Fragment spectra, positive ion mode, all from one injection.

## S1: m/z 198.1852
(81.0701 27) (C6H9+ (C6H15NO lost)); (83.0492 4) (C5H7O+ (C7H17N lost)); (83.0857 56) (C6H11+ (C6H13NO lost)); (85.0648 4) (C5H9O+ (C7H15N lost)); (85.1013 3) (C6H13+ (C6H11NO lost)); (86.0602 9) (C4H8NO+ (C8H16 lost)); (93.0700 12) (C7H9+ (C5H15NO lost)); (95.0857 20) (C7H11+ (C5H13NO lost)); (97.0649 20) (C6H9O+ (C6H15N lost)); (97.1013 40) (C7H13+ (C5H11NO lost)); (100.0758 21) (C5H10NO+ (C7H14 lost)); (107.0857 29) (C8H11+ (C4H13NO lost)); (109.1014 10) (C8H13+ (C4H11NO lost)); (111.0805 18) (C7H11O+ (C5H13N lost)); (114.0914 22) (C6H12NO+ (C6H12 lost)); (121.1013 22) (C9H13+ (C3H11NO lost)); (123.1169 8) (C9H15+ (C3H9NO lost)); (125.0962 12) (C8H13O+ (C4H11N lost)); (128.1070 10) (C7H14NO+ (C5H10 lost)); (135.1168 10) (C10H15+ (C2H9NO lost)); (139.1119 5) (C9H15O+ (C3H9N lost)); (139.1480 5) (C10H19+ (C2H5NO lost)); (142.1228 7) (C8H16NO+ (C4H8 lost)); (156.1748 8); (163.1483 91) (C12H19+ (H2O + NH3 lost)); (180.1752 3) (C12H22N+ (H2O lost)); (181.1588 51) (C12H21O+ (NH3 lost)); (198.1853 100) (C12H24NO+ precursor).
Which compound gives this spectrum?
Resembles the [M+H-H2O]+ spectrum of 3-hydroxylauric acid (CCCCCCCCCC(O)CC(=O)O, m/z 199.1693); the precursor differs by +HN -O. (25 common, 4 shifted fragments) That gives C12H24NO+. Suggests O replaced by NH (such as acid to amide). Eluted at 537 s.

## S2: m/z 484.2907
(81.0700 5) (C6H9+); (93.0702 6) (C7H9+); (95.0859 6) (C7H11+); (101.0599 100) (C5H9O2+); (107.0855 7) (C8H11+); (109.0650 5) (C7H9O+); (109.1012 5) (C8H13+); (119.0854 5) (C9H11+); (123.0805 6) (C8H11O+); (135.0805 10) (C9H11O+); (141.0547 18) (C7H9O3+); (145.1018 6) (C11H13+); (149.0964 5) (C10H13O+); (157.1015 5) (C12H13+); (184.0735 11) (C9H12O4+•); (331.2055 4); (349.2164 5) (C24H29O2+ (CH13NO6 lost)); (367.2279 11) (C24H31O3+ (CH11NO5 lost)); (371.2235 7); (377.2127 6); (385.2385 17) (C24H33O4+ (CH9NO4 lost)); (389.2373 6); (395.2230 21) (C25H31O4+ (H11NO4 lost)); (405.0461 8); (413.2328 62) (C25H33O5+ (H9NO3 lost)); (431.2433 64) (C25H35O6+ (2 H2O + NH3 lost)); (449.2551 46) (C25H37O7+ (H2O + NH3 lost)); (467.2653 17) (C25H39O8+ (NH3 lost)).
What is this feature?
Ion C25H42NO8+, likely [M+NH4]+ of C25H38O8; structure open. Eluted at 520 s.

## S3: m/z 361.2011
(81.0338 13) (C5H5O+); (95.0492 4) (C6H7O+); (99.0442 8) (C5H7O2+); (111.0442 9) (C6H7O2+); (123.0441 3); (123.0806 3); (124.0884 7); (127.0391 100) (C6H7O3+); (135.0806 2); (149.0599 5) (C9H9O2+); (159.1170 8) (C12H15+); (177.0549 3); (199.1118 2); (203.1069 5) (C13H15O2+ (C8H14O3 lost)); (213.0914 3); (227.1066 4); (231.1019 3); (243.1017 3); (245.1175 3); (250.9932 4); (255.1018 7); (269.1539 19) (C18H21O2+ (C3H8O3 lost)); (273.1124 15) (C16H17O4+ (C5H12O lost)); (287.1285 3); (311.1645 7) (C20H23O3+ (CH6O2 lost)); (329.1750 22) (C20H25O4+ (CH4O lost)); (343.1912 4) (C21H27O4+ (H2O lost)); (361.2013 89) (C21H29O5+ precursor).
Best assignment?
Ion formula C21H29O5+; adduct and structure open. Eluted at 535 s.

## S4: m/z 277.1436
(81.0701 10) (C6H9+ (C10H12O4 lost)); (93.0699 11) (C7H9+ (C9H12O4 lost)); (119.0854 11) (C9H11+ (C7H10O4 lost)); (139.0753 10) (C8H11O2+ (C8H10O2 lost)); (149.0961 10) (C10H13O+ (C6H8O3 lost)); (151.0753 10) (C9H11O2+ (C7H10O2 lost)); (157.1015 11) (C12H13+ (C4H8O4 lost)); (165.0912 23) (C10H13O2+ (C6H8O2 lost)); (171.1383 23); (175.0755 9) (C11H11O2+ (C5H10O2 lost)); (175.1119 9) (C12H15O+ (C4H6O3 lost)); (185.1323 10) (C14H17+ (C2H4O4 lost)); (189.0913 27) (C12H13O2+ (C4H8O2 lost)); (189.1274 13) (C13H17O+ (C3H4O3 lost)); (199.1116 13) (C14H15O+ (C2H6O3 lost)); (203.1066 19) (C13H15O2+ (C3H6O2 lost)); (203.1432 9) (C14H19O+ (C2H2O3 lost)); (213.1277 14) (C15H17O+ (CH2O2 + H2O lost)); (215.1067 23) (C14H15O2+ (C2H6O2 lost)); (217.1227 31) (C14H17O2+ (C2H4O2 lost)); (219.1013 10) (C13H15O3+ (C3H6O lost)); (226.0985 9); (231.1382 100) (C15H19O2+ (CH2O2 lost)); (241.1222 37) (C16H17O2+ (2 H2O lost)); (249.1484 17) (C15H21O3+ (CO lost)); (259.1318 74); (259.1699 21); (277.1437 83) (C16H21O4+ precursor).
What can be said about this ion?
Ion formula C16H21O4+; adduct and structure open. Eluted at 540 s.

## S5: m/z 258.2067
(81.0700 10) (C6H9+ (C8H19NO3 lost)); (83.0856 7) (C6H11+ (C8H17NO3 lost)); (93.0699 4); (95.0855 8) (C7H11+ (C7H17NO3 lost)); (97.0648 3); (97.1012 5) (C7H13+ (C7H15NO3 lost)); (107.0855 8) (C8H11+ (C6H17NO3 lost)); (109.1012 2); (111.0804 3); (121.1011 7) (C9H13+ (C5H15NO3 lost)); (124.1121 2); (131.0855 3); (135.1168 2); (163.1481 23) (C12H19+ (C2H9NO3 lost)); (173.1325 9) (C13H17+ (CH11NO3 lost)); (180.1746 26) (C12H22N+ (C2H6O3 lost)); (181.1586 11) (C12H21O+ (C2H7NO2 lost)); (191.1430 2); (198.1851 4) (C12H24NO+ (C2H4O2 lost)); (208.1695 15) (C13H22NO+ (CH6O2 lost)); (226.1801 100) (C13H24NO2+ (CH4O lost)); (258.2063 3) (C14H28NO3+ precursor).
Identity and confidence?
Ion formula C14H28NO3+; adduct and structure open. Likely class: Fatty Acyls. Eluted at 537 s.

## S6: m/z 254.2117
(81.0701 14) (C6H9+ (C9H19NO2 lost)); (83.0857 11) (C6H11+ (C9H17NO2 lost)); (93.0701 6) (C7H9+ (C8H19NO2 lost)); (95.0857 24) (C7H11+ (C8H17NO2 lost)); (97.1013 7) (C7H13+ (C8H15NO2 lost)); (107.0859 9) (C8H11+ (C7H17NO2 lost)); (109.1013 26) (C8H13+ (C7H15NO2 lost)); (111.0804 5) (C7H11O+ (C8H17NO lost)); (111.1167 4) (C8H15+ (C7H13NO2 lost)); (121.1014 15) (C9H13+ (C6H15NO2 lost)); (123.1168 5) (C9H15+ (C6H13NO2 lost)); (124.1125 5) (C8H14N+ (C7H14O2 lost)); (135.1169 13) (C10H15+ (C5H13NO2 lost)); (138.1279 12) (C9H16N+ (C6H12O2 lost)); (149.1326 8) (C11H17+ (C4H11NO2 lost)); (152.1436 16) (C10H18N+ (C5H10O2 lost)); (166.1594 7) (C11H20N+ (C4H8O2 lost)); (191.1798 14) (C14H23+ (CH5NO2 lost)); (195.1382 9) (C12H19O2+ (C3H9N lost)); (208.2060 39) (C14H26N+ (CH2O2 lost)); (209.1901 7) (C14H25O+ (CH3NO lost)); (213.1485 8); (218.1909 6) (C15H24N+ (2 H2O lost)); (222.1202 5); (226.2155 6); (236.2009 16) (C15H26NO+ (H2O lost)); (237.1482 6); (254.2117 100) (C15H28NO2+ precursor).
Best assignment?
Ion formula C15H28NO2+; adduct and structure open. Eluted at 519 s.

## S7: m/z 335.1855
(97.0286 63) (C5H5O2+); (105.0701 3); (107.0857 3); (121.0648 5) (C8H9O+); (122.0728 3); (123.0805 5) (C8H11O+); (129.0547 13) (C6H9O3+); (143.0861 3); (149.0599 16) (C9H9O2+ (C10H18O3 lost)); (149.0964 3); (157.1015 3); (173.0963 3); (177.0909 3); (191.1070 4); (197.1327 4); (205.1225 19) (C13H17O2+ (C6H10O3 lost)); (207.1378 3); (219.1017 13) (C13H15O3+ (C6H12O2 lost)); (233.1175 100) (C14H17O3+ (C5H10O2 lost)); (243.1379 3); (251.1277 3); (257.1540 4) (C17H21O2+ (C2H6O3 lost)); (275.1642 3); (285.1490 4); (303.1593 21) (C18H23O4+ (CH4O lost)); (317.1744 5) (C19H25O4+ (H2O lost)); (318.1780 5); (335.1848 74) (C19H27O5+ precursor).
What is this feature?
Ion formula C19H27O5+; adduct and structure open. Eluted at 517 s.

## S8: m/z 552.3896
(81.0702 12) (C6H9+); (93.0700 4) (C7H9+); (95.0492 22) (C6H7O+); (95.0856 15) (C7H11+); (97.0648 3) (C6H9O+); (102.0553 5) (C4H8NO2+); (105.0698 4) (C8H9+); (107.0857 4) (C8H11+); (109.0646 4) (C7H9O+); (119.0854 4) (C9H11+); (123.0805 13) (C8H11O+); (125.0597 3) (C7H9O2+); (133.1014 4) (C10H13+); (137.1327 16) (C10H17+); (156.1022 10) (C8H14NO2+); (159.1170 3) (C12H15+); (163.1113 5) (C11H15O+); (181.1225 22) (C11H17O2+); (196.1331 4) (C11H18NO2+); (218.1542 6) (C14H20NO+); (236.1647 37) (C14H22NO2+); (292.1912 13) (C17H26NO3+); (310.2014 44) (C17H28NO4+); (460.3421 3) (C28H46NO4+ (C3H8O3 lost)); (478.3516 6); (516.3698 5) (C31H50NO5+ (2 H2O lost)); (534.3786 30) (C31H52NO6+ (H2O lost)); (552.3895 100) (C31H54NO7+ precursor).
Identity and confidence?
Ion formula C31H54NO7+; adduct and structure open. Eluted at 507 s.

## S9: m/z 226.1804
(79.0545 7) (C6H7+ (C7H17NO2 lost)); (81.0701 28) (C6H9+ (C7H15NO2 lost)); (83.0857 24) (C6H11+ (C7H13NO2 lost)); (91.0543 10) (C7H7+ (C6H17NO2 lost)); (93.0700 11) (C7H9+ (C6H15NO2 lost)); (95.0856 24) (C7H11+ (C6H13NO2 lost)); (97.0649 7) (C6H9O+ (C7H15NO lost)); (97.1012 17) (C7H13+ (C6H11NO2 lost)); (100.0757 6) (C5H10NO+ (C8H14O lost)); (107.0856 21) (C8H11+ (C5H13NO2 lost)); (109.1013 5) (C8H13+ (C5H11NO2 lost)); (110.0965 5) (C7H12N+ (C6H12O2 lost)); (111.0805 8) (C7H11O+ (C6H13NO lost)); (114.0914 5) (C6H12NO+ (C7H12O lost)); (121.1012 18) (C9H13+ (C4H11NO2 lost)); (124.1122 9) (C8H14N+ (C5H10O2 lost)); (125.0962 4) (C8H13O+ (C5H11NO lost)); (131.0856 5) (C10H11+ (C3H13NO2 lost)); (135.1168 5) (C10H15+ (C3H9NO2 lost)); (138.1278 6) (C9H16N+ (C4H8O2 lost)); (163.1482 37) (C12H19+ (CH5NO2 lost)); (173.1326 10) (C13H17+ (2 H2O + NH3 lost)); (180.1747 82) (C12H22N+ (CH2O2 lost)); (181.1587 13) (C12H21O+ (CH3NO lost)); (190.1591 4) (C13H20N+ (2 H2O lost)); (198.1853 11); (208.1696 22) (C13H22NO+ (H2O lost)); (226.1803 100) (C13H24NO2+ precursor).
Best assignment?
Level 3: related to the [M+H-H2O]+ ion of Brassylic acid, O=C(O)CCCCCCCCCCCC(=O)O, with +HN -O (-0.9840 Da). 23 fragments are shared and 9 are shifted. That gives C13H24NO2+. Likely change: O replaced by NH (such as acid to amide). The link is tentative. Co-elutes with S5, which gives this ion as a fragment: possibly formed in the source. Eluted at 536 s.

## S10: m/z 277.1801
(81.0701 16) (C6H9+ (C11H16O3 lost)); (93.0700 7) (C7H9+ (C10H16O3 lost)); (95.0856 7) (C7H11+ (C10H14O3 lost)); (107.0856 8) (C8H11+ (C9H14O3 lost)); (109.0650 7) (C7H9O+ (C10H16O2 lost)); (109.1011 8) (C8H13+ (C9H12O3 lost)); (111.0441 13) (C6H7O2+ (C11H18O lost)); (119.0853 7) (C9H11+ (C8H14O3 lost)); (133.1011 8) (C10H13+ (C7H12O3 lost)); (137.0599 100) (C8H9O2+ (C9H16O lost)); (147.1168 14) (C11H15+ (C6H10O3 lost)); (149.0964 8) (C10H13O+ (C7H12O2 lost)); (157.1013 10) (C12H13+ (C5H12O3 lost)); (159.1172 8) (C12H15+ (C5H10O3 lost)); (161.0967 10) (C11H13O+ (C6H12O2 lost)); (171.1169 7) (C13H15+ (C4H10O3 lost)); (171.1382 73) (C10H19O2+ (C7H6O lost)); (175.1116 12) (C12H15O+ (C5H10O2 lost)); (203.1072 10) (C13H15O2+ (C4H10O lost)); (203.1799 8) (C15H23+ (C2H2O3 lost)); (217.0862 8); (217.1222 11) (C14H17O2+ (C3H8O lost)); (231.1386 8) (C15H19O2+ (C2H6O lost)); (231.1747 10) (C16H23O+ (CH2O2 lost)); (245.1176 8); (259.1329 7); (259.1709 13); (277.1798 33) (C17H25O3+ precursor).
What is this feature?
Ion formula C17H25O3+; adduct and structure open. Eluted at 526 s.

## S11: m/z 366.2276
(83.0494 18) (C5H7O+); (107.0857 34) (C8H11+); (108.0891 28); (125.0963 52) (C8H13O+); (126.0996 61); (161.0964 18) (C11H13O+); (167.0701 25) (C9H11O3+ (C11H21NO2 lost)); (203.1061 21) (C13H15O2+ (C7H17NO3 lost)); (243.1384 18); (247.1333 18) (C15H19O3+ (C5H13NO2 lost)); (257.1540 21) (C17H21O2+ (C3H11NO3 lost)); (271.1355 27); (271.1681 33); (285.1485 18) (C18H21O3+ (C2H11NO2 lost)); (285.1849 52) (C19H25O2+ (CH7NO3 lost)); (289.1442 18) (C17H21O4+ (C3H11NO lost)); (289.1801 29) (C18H25O3+ (C2H7NO2 lost)); (303.1592 48) (C18H23O4+ (C2H9NO lost)); (303.1957 44) (C19H27O3+ (CH5NO2 lost)); (313.1799 32) (C20H25O3+ (2 H2O + NH3 lost)); (317.1384 32); (330.0205 18); (331.1537 41); (331.1908 98) (C20H27O4+ (H2O + NH3 lost)); (343.1119 30); (349.1642 73); (349.2016 100) (C20H29O5+ (NH3 lost)); (366.2324 34).
Which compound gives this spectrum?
Ion C20H32NO5+, likely [M+NH4]+ of C20H28O5; structure open. Eluted at 511 s.

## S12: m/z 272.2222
(81.0701 5) (C6H9+ (C9H21NO3 lost)); (83.0857 4); (95.0856 10) (C7H11+ (C8H19NO3 lost)); (97.1012 3); (107.0857 3); (109.1013 8) (C8H13+ (C7H17NO3 lost)); (121.1012 6) (C9H13+ (C6H17NO3 lost)); (124.1123 3); (135.1170 7) (C10H15+ (C5H15NO3 lost)); (138.1278 5) (C9H16N+ (C6H14O3 lost)); (149.1327 3); (152.1435 6) (C10H18N+ (C5H12O3 lost)); (166.1591 3); (191.1796 7) (C14H23+ (CH7NO3 lost)); (208.2061 18) (C14H26N+ (CH2O2 + H2O lost)); (209.1903 4); (211.2057 4); (218.1900 3); (226.2163 4); (236.2011 10) (C15H26NO+ (2 H2O lost)); (254.2117 100) (C15H28NO2+ (H2O lost)).
What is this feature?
Ion C15H30NO3+, likely [M+H]+ of C15H29NO3; structure open. Eluted at 519 s.
Ranked candidates for C15H29NO3 [M+H]+: 15-amino-15-oxopentadecanoic acid, NC(=O)CCCCCCCCCCCCCC(=O)O (in silico) 0.16; other 0.84

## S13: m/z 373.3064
(81.0701 3); (95.0856 3); (98.0965 2); (99.0806 2); (123.0805 3); (140.1071 21) (C8H14NO+); (141.0910 4); (158.1178 95) (C8H16NO2+); (176.1283 40) (C8H18NO3+ (C12H23NO lost)); (310.2380 17) (C18H32NO3+ (C2H9NO lost)); (328.2486 100) (C18H34NO4+ (C2H7N lost)).
What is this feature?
Tentative composition C20H41N2O4+. Eluted at 529 s.

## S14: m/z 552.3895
(81.0701 5) (C6H9+); (93.0700 3); (95.0490 3); (95.0856 10) (C7H11+); (102.0548 3); (107.0855 3); (110.0967 6) (C7H12N+); (121.1012 5) (C9H13+); (122.0967 5) (C8H12N+); (123.0806 3); (138.0916 6) (C8H12NO+); (147.1170 3); (156.1022 28) (C8H14NO2+); (164.1071 4); (170.1176 3); (196.1334 11) (C11H18NO2+); (236.1645 4) (C14H22NO2+); (292.1917 3); (310.2018 13) (C17H28NO4+); (322.2389 3); (365.2691 3); (442.3324 3); (460.3435 5) (C28H46NO4+ (C3H8O3 lost)); (478.3536 9) (C28H48NO5+ (C3H6O2 lost)); (490.3903 4) (C30H52NO4+ (CH2O3 lost)); (516.3695 14) (C31H50NO5+ (2 H2O lost)); (534.3789 100) (C31H52NO6+ (H2O lost)); (552.3887 96) (C31H54NO7+ precursor).
What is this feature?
Ion formula C31H54NO7+; adduct and structure open. Eluted at 531 s.

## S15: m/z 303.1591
(93.0700 25) (C7H9+); (95.0856 17) (C7H11+); (105.0699 32) (C8H9+ (C10H14O4 lost)); (107.0855 25) (C8H11+ (C10H12O4 lost)); (119.0857 26) (C9H11+ (C9H12O4 lost)); (131.0859 18) (C10H11+ (C8H12O4 lost)); (133.1013 29) (C10H13+ (C8H10O4 lost)); (143.0856 58) (C11H11+ (C7H12O4 lost)); (145.1014 28) (C11H13+ (C7H10O4 lost)); (151.0755 26) (C9H11O2+ (C9H12O2 lost)); (157.1013 24) (C12H13+ (C6H10O4 lost)); (161.0960 17) (C11H13O+ (C7H10O3 lost)); (171.0805 20) (C12H11O+ (C6H12O3 lost)); (171.1172 17) (C13H15+ (C5H8O4 lost)); (183.1165 15) (C14H15+ (C4H8O4 lost)); (189.0911 17) (C12H13O2+ (C6H10O2 lost)); (189.1274 18) (C13H17O+ (C5H6O3 lost)); (195.1167 23) (C15H15+ (C3H8O4 lost)); (197.1326 57) (C15H17+ (C3H6O4 lost)); (207.1374 24) (C13H19O2+ (C5H4O2 lost)); (225.1282 25) (C16H17O+ (C2H6O3 lost)); (239.1434 27) (C17H19O+ (CH2O2 + H2O lost)); (243.1381 25) (C16H19O2+ (C2H4O2 lost)); (257.1540 55) (C17H21O2+ (CH2O2 lost)); (267.1384 23) (C18H19O2+ (2 H2O lost)); (285.1486 53) (C18H21O3+ (H2O lost)); (286.1373 16); (303.1590 100) (C18H23O4+ precursor).
What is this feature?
Ion formula C18H23O4+; adduct and structure open. Eluted at 533 s.

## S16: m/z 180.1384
(85.0396 1); (91.8897 1); (111.0681 1); (112.0508 2); (124.0758 17) (C7H10NO+ (C4H8 lost)); (137.0836 12) (C8H11NO+•); (138.0917 2) (C8H12NO+ (C3H6 lost)); (143.8974 1); (153.0770 1); (180.1385 100) (C11H18NO+ precursor).
What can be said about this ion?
Ion formula C11H18NO+; adduct and structure open. Eluted at 515 s.

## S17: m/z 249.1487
(93.0700 3) (C7H9+ (C8H12O3 lost)); (95.0494 5) (C6H7O+ (C9H14O2 lost)); (107.0857 5) (C8H11+ (C7H10O3 lost)); (111.0805 3) (C7H11O+ (C8H10O2 lost)); (119.0857 4) (C9H11+ (C6H10O3 lost)); (123.0441 25) (C7H7O2+ (C8H14O lost)); (125.0962 3) (C8H13O+ (C7H8O2 lost)); (145.1013 3) (C11H13+ (C4H8O3 lost)); (147.0803 3) (C10H11O+ (C5H10O2 lost)); (149.0601 4) (C9H9O2+ (C6H12O lost)); (153.0914 3) (C9H13O2+ (C6H8O lost)); (161.0962 3) (C11H13O+ (C4H8O2 lost)); (161.1327 3) (C12H17+ (C3H4O3 lost)); (165.0910 4) (C10H13O2+ (C5H8O lost)); (171.1169 6) (C13H15+ (C2H6O3 lost)); (175.0755 6) (C11H11O2+ (C4H10O lost)); (175.1116 3) (C12H15O+ (C3H6O2 lost)); (185.1330 3) (C14H17+ (CH2O2 + H2O lost)); (189.0914 13) (C12H13O2+ (C3H8O lost)); (189.1275 52) (C13H17O+ (C2H4O2 lost)); (191.1077 3) (C12H15O2+ (C3H6O lost)); (203.1066 3) (C13H15O2+ (C2H6O lost)); (203.1431 7) (C14H19O+ (CH2O2 lost)); (207.1380 32) (C13H19O2+ (C2H2O lost)); (217.0860 8); (217.1207 4); (231.1384 8) (C15H19O2+ (H2O lost)); (249.1487 100) (C15H21O3+ precursor).
Identity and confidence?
Ion formula C15H21O3+; adduct and structure open. Eluted at 506 s.

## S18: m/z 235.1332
(81.0700 9) (C6H9+ (C8H10O3 lost)); (95.0856 15) (C7H11+ (C7H8O3 lost)); (105.0698 14) (C8H9+ (C6H10O3 lost)); (107.0855 11) (C8H11+ (C6H8O3 lost)); (119.0860 17) (C9H11+ (C5H8O3 lost)); (121.1012 8) (C9H13+ (C5H6O3 lost)); (123.0442 47) (C7H7O2+ (C7H12O lost)); (133.0649 8) (C9H9O+ (C5H10O2 lost)); (133.1013 37) (C10H13+ (C4H6O3 lost)); (135.0807 17) (C9H11O+ (C5H8O2 lost)); (145.1015 8) (C11H13+ (C3H6O3 lost)); (147.0800 12) (C10H11O+ (C4H8O2 lost)); (147.1171 15) (C11H15+ (C3H4O3 lost)); (151.0756 16) (C9H11O2+ (C5H8O lost)); (157.1014 16) (C12H13+ (C2H6O3 lost)); (161.0964 78) (C11H13O+ (C3H6O2 lost)); (161.1326 17) (C12H17+ (C2H2O3 lost)); (171.1171 11) (C13H15+ (CH2O2 + H2O lost)); (175.1119 100) (C12H15O+ (C2H4O2 lost)); (175.1483 9); (185.0962 9) (C13H13O+ (CH6O2 lost)); (189.1277 20) (C13H17O+ (CH2O2 lost)); (193.1225 10) (C12H17O2+ (C2H2O lost)); (203.1065 35) (C13H15O2+ (CH4O lost)); (207.1377 11) (C13H19O2+ (CO lost)); (217.1242 25); (217.1586 9); (235.1322 97) (C14H19O3+ precursor).
Best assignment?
Ion formula C14H19O3+; adduct and structure open. Eluted at 516 s.

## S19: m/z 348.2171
(81.0702 4) (C6H9+); (95.0858 4) (C7H11+); (109.1013 11) (C8H13+); (111.1169 18) (C8H15+); (116.1072 6); (121.1012 4); (133.1016 4); (142.1591 6); (143.0704 4); (143.1626 5); (147.0808 6) (C10H11O+); (159.0808 11) (C11H11O+ (C9H19NO3 lost)); (185.0965 6) (C13H13O+ (C7H17NO3 lost)); (187.1478 3); (203.0703 10) (C12H11O3+ (C8H19NO lost)); (225.1635 5) (C17H21+ (C3H9NO4 lost)); (257.1535 3); (267.1754 5) (C19H23O+ (CH7NO3 lost)); (269.1895 9) (C19H25O+ (CH5NO3 lost)); (285.1488 4) (C18H21O3+ (C2H9NO lost)); (285.1847 6) (C19H25O2+ (CH5NO2 lost)); (295.1665 4); (295.2254 8); (303.1604 11); (312.3090 22); (313.1791 18); (331.1544 11); (331.1904 100) (C20H27O4+ (NH3 lost)).
Best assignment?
Ion formula C20H30NO4+; adduct and structure open. Eluted at 532 s.

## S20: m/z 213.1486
(81.0703 9) (C6H9+ (C6H12O3 lost)); (83.0130 7) (C4H3O2+ (C8H18O lost)); (83.0857 19) (C6H11+ (C6H10O3 lost)); (88.0757 14); (93.0701 16) (C7H9+ (C5H12O3 lost)); (95.0857 9) (C7H11+ (C5H10O3 lost)); (97.0648 9) (C6H9O+ (C6H12O2 lost)); (101.0236 7) (C4H5O3+ (C8H16 lost)); (107.0856 13) (C8H11+ (C4H10O3 lost)); (111.0806 10) (C7H11O+ (C5H10O2 lost)); (113.0596 6) (C6H9O2+ (C6H12O lost)); (121.1014 22) (C9H13+ (C3H8O3 lost)); (123.0803 6) (C8H11O+ (C4H10O2 lost)); (125.0599 25) (C7H9O2+ (C5H12O lost)); (125.0963 6) (C8H13O+ (C4H8O2 lost)); (127.0752 6) (C7H11O2+ (C5H10O lost)); (129.0548 6) (C6H9O3+ (C6H12 lost)); (135.1169 7) (C10H15+ (C2H6O3 lost)); (137.0965 6) (C9H13O+ (C3H8O2 lost)); (139.0756 23) (C8H11O2+ (C4H10O lost)); (139.1119 17) (C9H15O+ (C3H6O2 lost)); (145.0428 6); (149.1327 10) (C11H17+ (CH2O2 + H2O lost)); (153.0914 5) (C9H13O2+ (C3H8O lost)); (159.1168 6) (C12H15+ (3 H2O lost)); (167.1429 9) (C11H19O+ (CH2O2 lost)); (177.1275 15) (C12H17O+ (2 H2O lost)); (195.1381 100) (C12H19O2+ (H2O lost)).
Annotation?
Ion C12H21O3+, likely [M+H]+ of C12H20O3; structure open. Eluted at 524 s.

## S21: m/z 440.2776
(86.0966 17) (C5H12N+); (104.1071 90) (C5H14NO+); (125.0000 6) (C2H6O4P+); (184.0736 100) (C5H15NO4P+); (257.2112 4) (C15H29O3+ (C5H14NO4P lost)); (422.2674 10) (C20H41NO6P+ (H2O lost)); (440.2777 21) (C20H43NO7P+ precursor).
Identity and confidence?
lysophosphatidylcholine; LPC 12:0; C20H42NO7P; [M+H]+. The spectrum gives chain length, not branching or attachment site. Eluted at 514 s.

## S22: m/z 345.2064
(105.0700 12) (C8H9+); (119.0857 4); (121.1013 5) (C9H13+); (123.0806 6) (C8H11O+); (133.0649 8) (C9H9O+); (133.1012 4) (C10H13+); (137.0600 3); (137.0963 8) (C9H13O+); (147.0805 3); (161.0963 4) (C11H13O+ (C10H16O3 lost)); (165.0912 100) (C10H13O2+ (C11H16O2 lost)); (179.1068 4) (C11H15O2+ (C10H14O2 lost)); (185.0964 3); (187.1121 3); (193.0860 3); (197.0963 4); (211.1118 5) (C15H15O+ (C6H14O3 lost)); (213.0913 3); (215.1068 4) (C14H15O2+ (C7H14O2 lost)); (229.1224 4); (239.1068 4); (253.1592 5) (C18H21O+ (C3H8O3 lost)); (257.1176 7) (C16H17O3+ (C5H12O lost)); (295.1693 5) (C20H23O2+ (CH6O2 lost)); (309.1848 4) (C21H25O2+ (2 H2O lost)); (313.1802 6) (C20H25O3+ (CH4O lost)); (327.1959 6) (C21H27O3+ (H2O lost)); (345.2065 86) (C21H29O4+ precursor).
Identity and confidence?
Ion formula C21H29O4+; adduct and structure open. Eluted at 512 s.

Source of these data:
Source given for the study: Ocean Environmental Samples
Instrument: Q Exactive
Study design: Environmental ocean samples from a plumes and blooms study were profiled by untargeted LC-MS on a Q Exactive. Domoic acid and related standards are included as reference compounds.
Sample metadata: method: Q Exactive LC-MS
Project: 220420 PlumesBlooms EnvMetabOrbi
Tags: Ocean
